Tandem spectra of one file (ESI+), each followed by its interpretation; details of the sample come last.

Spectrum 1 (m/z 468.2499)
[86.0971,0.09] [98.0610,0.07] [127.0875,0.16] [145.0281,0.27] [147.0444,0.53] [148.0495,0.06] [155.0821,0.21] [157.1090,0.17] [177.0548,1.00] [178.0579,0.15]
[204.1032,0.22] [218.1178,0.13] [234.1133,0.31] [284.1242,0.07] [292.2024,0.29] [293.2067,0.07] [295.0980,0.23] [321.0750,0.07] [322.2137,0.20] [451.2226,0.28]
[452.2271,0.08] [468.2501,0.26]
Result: Assigned ions: 177.0548 C10H9O3+, 147.0444 C9H7O2+. Ion formula C26H34N3O5+; adduct and structure open. RT 4.0 min.

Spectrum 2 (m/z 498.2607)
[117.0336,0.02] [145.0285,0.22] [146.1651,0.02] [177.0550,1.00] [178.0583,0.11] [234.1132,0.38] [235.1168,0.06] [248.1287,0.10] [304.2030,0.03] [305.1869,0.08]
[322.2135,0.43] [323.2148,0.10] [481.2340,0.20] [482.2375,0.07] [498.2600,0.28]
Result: Fragments: 322.2135 C17H28N3O3+, 177.0550 C10H9O3+. Ion formula C27H36N3O6+; adduct and structure open. Likely class: Phenols. RT 4.0 min.

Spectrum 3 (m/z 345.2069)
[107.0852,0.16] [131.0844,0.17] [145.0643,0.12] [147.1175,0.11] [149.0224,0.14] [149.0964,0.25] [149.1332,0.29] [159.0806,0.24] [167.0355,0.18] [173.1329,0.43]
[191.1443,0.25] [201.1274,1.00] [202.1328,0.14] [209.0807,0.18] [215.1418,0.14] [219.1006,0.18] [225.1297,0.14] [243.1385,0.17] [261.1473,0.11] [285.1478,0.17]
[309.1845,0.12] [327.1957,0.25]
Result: Fragment formulas: 201.1274 C14H17O+, 191.1443 C13H19O+, 173.1329 C13H17+, 149.1332 C11H17+. C21H29O4+; most likely C21H28O4 as [M+H]+. No structure assigned. RT 4.8 min.

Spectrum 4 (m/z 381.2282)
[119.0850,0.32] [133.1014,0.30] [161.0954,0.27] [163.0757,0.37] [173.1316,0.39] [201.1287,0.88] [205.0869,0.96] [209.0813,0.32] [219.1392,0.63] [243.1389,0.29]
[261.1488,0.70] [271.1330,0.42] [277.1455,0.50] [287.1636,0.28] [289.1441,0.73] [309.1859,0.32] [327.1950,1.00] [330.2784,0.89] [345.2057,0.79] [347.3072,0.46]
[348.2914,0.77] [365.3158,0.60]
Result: Main product ions: 327.1950 C21H27O3+, 205.0869 C12H13O3+. C21H33O6+; most likely C21H32O6 as [M+H]+. No structure assigned. RT 4.9 min.
Candidates for C21H32O6 [M+H]+, with the chance of each: CC(C)CC(=O)C1=C(O)C2(O)C(CC3C(C)(C)C(C(C)(C)O)CC32O)C1=O (0.12); CC(C)=CCC1C(=O)C(C(=O)CC(C)C)=C(O)C1(O)C(=O)CCC(C)(C)O (in silico) (0.05); none of these (0.83)

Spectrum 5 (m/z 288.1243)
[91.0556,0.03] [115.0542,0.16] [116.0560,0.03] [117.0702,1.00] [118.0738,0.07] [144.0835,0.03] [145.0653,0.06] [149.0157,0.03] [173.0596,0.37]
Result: Ion formula C16H18NO4+; adduct and structure open. RT 5.0 min.

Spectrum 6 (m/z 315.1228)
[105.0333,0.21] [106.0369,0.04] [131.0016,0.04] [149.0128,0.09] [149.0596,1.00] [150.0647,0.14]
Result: Main product ions: 149.0596 C9H9O2+, 105.0333 C7H5O+. [M+H]+ of C18H18O5: Diethylene glycol dibenzoate, O=C(OCCOCCOC(=O)c1ccccc1)c1ccccc1, or an isomer much like it. RT 6.6 min.
Candidates for C18H18O5 [M+H]+, with the chance of each: Diethylene glycol dibenzoate, O=C(OCCOCCOC(=O)c1ccccc1)c1ccccc1 (0.41); none of these (0.59)

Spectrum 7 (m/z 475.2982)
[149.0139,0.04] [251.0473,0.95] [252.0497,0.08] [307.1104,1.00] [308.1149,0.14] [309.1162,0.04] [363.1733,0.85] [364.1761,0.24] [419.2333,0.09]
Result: Main product ions: 363.1733 C20H28O4P+, 307.1104 C16H20O4P+, 251.0473 C12H12O4P+. C28H44O4P+; most likely C28H43O4P as [M+H]+. No structure assigned. Likely class: Organic phosphoric acids and derivatives. RT 8.4 min.
Candidates for C28H43O4P [M+H]+, with the chance of each: bis(2,4-ditert-butylphenyl) hydrogen phosphate, CC(C)(C)c1ccc(OP(=O)(O)Oc2ccc(C(C)(C)C)cc2C(C)(C)C)c(C(C)(C)C)c1 (0.30); bis(2,6-ditert-butylphenyl) hydrogen phosphate, CC(C)(C)c1cccc(C(C)(C)C)c1OP(=O)(O)Oc1c(C(C)(C)C)cccc1C(C)(C)C (0.07); CC(C)(C)CC(C)(C)c1ccc(OP(=O)(O)Oc2ccc(C(C)(C)CC(C)(C)C)cc2)cc1 (0.04); bis(3,5-ditert-butylphenyl) hydrogen phosphate, CC(C)(C)c1cc(OP(=O)(O)Oc2cc(C(C)(C)C)cc(C(C)(C)C)c2)cc(C(C)(C)C)c1 (0.03); none of these (0.56)

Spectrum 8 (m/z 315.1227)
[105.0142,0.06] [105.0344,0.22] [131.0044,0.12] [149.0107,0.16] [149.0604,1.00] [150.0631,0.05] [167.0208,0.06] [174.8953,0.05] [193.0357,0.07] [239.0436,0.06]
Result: Peaks explained: 149.0604 C9H9O2+, 105.0344 C7H5O+. [M+H]+ of C18H18O5: Diethylene glycol dibenzoate, O=C(OCCOCCOC(=O)c1ccccc1)c1ccccc1, or an isomer much like it. RT 13.6 min.
Candidates for C18H18O5 [M+H]+, with the chance of each: Diethylene glycol dibenzoate, O=C(OCCOCCOC(=O)c1ccccc1)c1ccccc1 (0.41); none of these (0.59)

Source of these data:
Source given for the study: food metagenome
Instrument: maXis
Study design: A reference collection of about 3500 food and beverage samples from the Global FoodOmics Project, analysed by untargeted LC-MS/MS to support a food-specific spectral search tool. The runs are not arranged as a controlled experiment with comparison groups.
Material: food and beverage
Method: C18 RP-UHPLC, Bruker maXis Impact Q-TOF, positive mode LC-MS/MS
Extract: ethanol
Dataset: Global Foodomics dataset 3500
